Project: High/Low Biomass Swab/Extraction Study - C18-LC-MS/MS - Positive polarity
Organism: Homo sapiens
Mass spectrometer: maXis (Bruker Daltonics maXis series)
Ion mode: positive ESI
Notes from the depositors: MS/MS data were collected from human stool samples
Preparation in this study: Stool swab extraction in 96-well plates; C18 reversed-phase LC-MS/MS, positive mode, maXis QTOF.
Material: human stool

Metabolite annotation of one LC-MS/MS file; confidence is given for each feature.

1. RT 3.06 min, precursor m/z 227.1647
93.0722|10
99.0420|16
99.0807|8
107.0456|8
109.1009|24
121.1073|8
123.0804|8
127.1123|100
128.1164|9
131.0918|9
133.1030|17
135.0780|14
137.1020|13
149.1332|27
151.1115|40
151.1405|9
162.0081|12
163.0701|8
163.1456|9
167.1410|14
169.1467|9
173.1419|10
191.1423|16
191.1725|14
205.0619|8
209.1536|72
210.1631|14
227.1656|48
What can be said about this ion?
Ion formula C13H23O3+; adduct and structure open. Estimated probability 0.97.
Fragment ions: m/z 99.0807 C6H11O+ | m/z 109.1009 C8H13+ | m/z 123.0804 C8H11O+ | m/z 127.1123 C8H15O+ | m/z 149.1332 C11H17+ loss of C2H6O3 | m/z 151.1115 C10H15O+ loss of C3H8O2 | m/z 191.1423 C13H19O+ loss of 2 H2O | m/z 209.1536 C13H21O2+ loss of H2O | m/z 227.1656 precursor

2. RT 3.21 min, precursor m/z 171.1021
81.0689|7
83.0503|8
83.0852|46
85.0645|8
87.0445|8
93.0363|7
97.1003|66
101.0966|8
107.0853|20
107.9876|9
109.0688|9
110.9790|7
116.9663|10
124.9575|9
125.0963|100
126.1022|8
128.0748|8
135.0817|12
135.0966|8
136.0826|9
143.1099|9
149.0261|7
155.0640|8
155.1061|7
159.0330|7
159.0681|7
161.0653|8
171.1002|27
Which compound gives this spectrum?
Ion formula C9H15O3+; adduct and structure open. Estimated probability 0.98.
Fragment ions: m/z 81.0689 C6H9+ loss of C3H6O3 | m/z 83.0503 C5H7O+ loss of C4H8O2 | m/z 83.0852 C6H11+ loss of C3H4O3 | m/z 85.0645 C5H9O+ loss of C4H6O2 | m/z 87.0445 C4H7O2+ loss of C5H8O | m/z 97.1003 C7H13+ loss of C2H2O3 | m/z 101.0966 C6H13O+ loss of C3H2O2 | m/z 107.0853 C8H11+ loss of CH2O2 + H2O | m/z 125.0963 C8H13O+ loss of CH2O2 | m/z 135.0817 C9H11O+ loss of 2 H2O | m/z 171.1002 precursor
Ranked candidates for C9H14O3 [M+H]+: 0.05 3-butyl-3-methyloxolane-2,5-dione, CCCCC1(C)CC(=O)OC1=O | 0.05 3,3,4,4-tetramethyloxane-2,6-dione, CC1(C)CC(=O)OC(=O)C1(C)C | 0.03 3-methyl-3-propyloxane-2,6-dione, CCCC1(C)CCC(=O)OC1=O | 0.87 other

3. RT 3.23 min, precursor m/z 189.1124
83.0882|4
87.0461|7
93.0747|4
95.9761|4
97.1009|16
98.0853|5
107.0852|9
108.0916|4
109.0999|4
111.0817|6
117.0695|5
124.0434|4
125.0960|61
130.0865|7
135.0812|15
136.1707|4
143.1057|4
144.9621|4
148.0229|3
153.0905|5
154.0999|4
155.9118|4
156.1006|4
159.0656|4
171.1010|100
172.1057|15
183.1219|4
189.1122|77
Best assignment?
Formula C9H16O4, ion [M+H]+. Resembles Azelaic acid (O=C(O)CCCCCCCC(=O)O) but not peak for peak; possibly an isomer. (Fatty Acyls).
Fragment ions: m/z 97.1009 C7H13+ loss of C2H4O4 | m/z 107.0852 C8H11+ loss of CH6O4 | m/z 111.0817 C7H11O+ loss of C2H6O3 | m/z 125.0960 C8H13O+ loss of CH2O2 + H2O | m/z 135.0812 C9H11O+ loss of 3 H2O | m/z 143.1057 C8H15O2+ loss of CH2O2 | m/z 153.0905 C9H13O2+ loss of 2 H2O | m/z 171.1010 C9H15O3+ loss of H2O | m/z 189.1122 precursor

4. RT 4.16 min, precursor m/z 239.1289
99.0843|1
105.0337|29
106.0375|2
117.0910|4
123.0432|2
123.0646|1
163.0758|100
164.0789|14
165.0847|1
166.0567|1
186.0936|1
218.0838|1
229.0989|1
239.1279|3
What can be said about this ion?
Ion C13H19O4+, likely [M+H]+ of C13H18O4; structure open. Class: Benzene and substituted derivatives. Estimated probability 1.00.
Fragment ions: m/z 105.0337 C7H5O+ | m/z 163.0758 C10H11O2+ loss of C3H8O2 | m/z 239.1279 precursor
Ranked candidates for C13H18O4 [M+H]+: 0.30 1-(2-hydroxypropoxy)propan-2-yl benzoate, CC(O)COCC(C)OC(=O)c1ccccc1 | 0.12 3-(3-hydroxypropoxy)propyl benzoate, O=C(OCCCOCCCO)c1ccccc1 | 0.06 2-(2-hydroxypropoxy)propyl benzoate, CC(O)COC(C)COC(=O)c1ccccc1 | 0.06 1-(1-hydroxypropan-2-yloxy)propan-2-yl benzoate, CC(CO)OCC(C)OC(=O)c1ccccc1 | 0.03 2-(1-hydroxypropan-2-yloxy)propyl benzoate, CC(CO)OC(C)COC(=O)c1ccccc1 | 0.43 other

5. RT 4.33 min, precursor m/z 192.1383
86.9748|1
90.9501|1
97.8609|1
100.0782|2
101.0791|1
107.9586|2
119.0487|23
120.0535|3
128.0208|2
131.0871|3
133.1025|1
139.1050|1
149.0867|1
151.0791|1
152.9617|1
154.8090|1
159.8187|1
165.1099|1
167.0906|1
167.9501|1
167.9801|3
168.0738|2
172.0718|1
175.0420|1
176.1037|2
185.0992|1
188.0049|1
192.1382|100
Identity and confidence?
Ion formula C12H18NO+; adduct and structure open. Class: Benzene and substituted derivatives. Estimated probability 0.98.
Fragment ions: m/z 119.0487 C8H7O+ loss of C4H11N | m/z 131.0871 C10H11+ loss of C2H7NO | m/z 133.1025 C10H13+ loss of C2H5NO | m/z 192.1382 precursor

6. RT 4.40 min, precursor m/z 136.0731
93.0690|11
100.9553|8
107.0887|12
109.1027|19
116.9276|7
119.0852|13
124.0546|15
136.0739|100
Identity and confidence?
No confident match or formula.

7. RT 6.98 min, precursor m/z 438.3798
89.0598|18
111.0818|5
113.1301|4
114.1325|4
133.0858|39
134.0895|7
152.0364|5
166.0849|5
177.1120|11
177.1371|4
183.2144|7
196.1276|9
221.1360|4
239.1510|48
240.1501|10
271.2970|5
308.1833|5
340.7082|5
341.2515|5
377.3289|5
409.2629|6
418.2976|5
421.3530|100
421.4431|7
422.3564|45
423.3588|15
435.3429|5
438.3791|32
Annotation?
Ion C23H52NO6+, likely [M+NH4]+ of C23H48O6; structure open. Class: Organooxygen compounds. Estimated probability 0.94.
Fragment ions: m/z 111.0818 C7H11O+ | m/z 239.1510 C10H23O6+ | m/z 377.3289 C21H45O5+ loss of C2H7NO | m/z 421.3530 C23H49O6+ loss of NH3 | m/z 438.3791 precursor
Ranked candidates for C23H48O6 [M+NH4]+: 0.37 2-[2-[2-[2-(2-tridecoxyethoxy)ethoxy]ethoxy]ethoxy]ethanol, CCCCCCCCCCCCCOCCOCCOCCOCCOCCO | 0.03 CCCCCCCCCCC(C)COCCOCCOCCOCCOCCO (in silico) | 0.60 other

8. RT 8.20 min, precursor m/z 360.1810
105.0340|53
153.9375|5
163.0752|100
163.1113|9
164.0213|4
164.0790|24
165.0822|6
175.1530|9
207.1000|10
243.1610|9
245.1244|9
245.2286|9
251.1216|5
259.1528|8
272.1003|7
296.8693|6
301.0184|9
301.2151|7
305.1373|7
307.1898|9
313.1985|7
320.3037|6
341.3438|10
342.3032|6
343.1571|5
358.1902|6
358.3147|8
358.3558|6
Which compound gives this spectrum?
Ion formula C20H26NO5+; adduct and structure open. Estimated probability 0.91.
Fragment ions: m/z 105.0340 C7H5O+ | m/z 163.0752 C10H11O2+ | m/z 163.1113 C11H15O+ | m/z 207.1000 C12H15O3+ | m/z 305.1373 C17H21O5+ loss of C3H5N | m/z 343.1571 C20H23O5+ loss of NH3

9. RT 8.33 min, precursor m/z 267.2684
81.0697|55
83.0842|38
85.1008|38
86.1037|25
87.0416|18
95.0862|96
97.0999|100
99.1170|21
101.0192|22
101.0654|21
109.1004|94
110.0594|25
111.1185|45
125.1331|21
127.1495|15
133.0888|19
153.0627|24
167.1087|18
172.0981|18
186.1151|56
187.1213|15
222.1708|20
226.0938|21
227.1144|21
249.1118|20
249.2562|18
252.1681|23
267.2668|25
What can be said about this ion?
Ion formula C18H35O+; adduct and structure open. Estimated probability 1.00.
Fragment ions: m/z 81.0697 C6H9+ | m/z 83.0842 C6H11+ | m/z 85.1008 C6H13+ | m/z 95.0862 C7H11+ | m/z 97.0999 C7H13+ | m/z 99.1170 C7H15+ | m/z 109.1004 C8H13+ | m/z 125.1331 C9H17+ | m/z 127.1495 C9H19+ | m/z 249.2562 C18H33+ loss of H2O | m/z 267.2668 precursor
